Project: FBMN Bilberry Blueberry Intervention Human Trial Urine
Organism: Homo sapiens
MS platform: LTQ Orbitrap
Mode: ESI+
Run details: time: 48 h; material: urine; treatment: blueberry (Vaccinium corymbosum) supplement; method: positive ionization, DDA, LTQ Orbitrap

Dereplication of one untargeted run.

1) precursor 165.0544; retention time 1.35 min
70.9212 (5), 90.8994 (5), 90.9294 (8), 90.9581 (6), 90.9820 (5), 119.0486 (33, C8H7O+ loss of CH2O2), 123.0436 (33, C7H7O2+ loss of C2H2O), 126.9856 (6), 127.0378 (6, C6H7O3+ loss of C3H2), 147.0434 (100, C9H7O2+ loss of H2O)
Annotation?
The ion is C9H9O3+.

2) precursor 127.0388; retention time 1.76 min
71.0487 (60, C4H7O+ loss of C2O2), 81.0332 (29, C5H5O+ loss of CH2O2), 90.8630 (12), 90.8881 (19), 90.9162 (14), 90.9221 (12), 90.9335 (13), 90.9882 (12), 98.9836 (15), 99.0437 (100, C5H7O2+ loss of CO)
What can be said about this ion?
The ion is C6H7O3+.

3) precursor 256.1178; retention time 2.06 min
85.0280 (71, C4H5O2+), 90.9025 (9), 90.9099 (11), 90.9424 (9), 126.9638 (8), 127.0092 (8), 127.0551 (7), 189.8063 (8), 197.0440 (100, C9H9O5+ loss of C3H9N), 200.7711 (9)
Annotation?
The ion is C12H18NO5+.
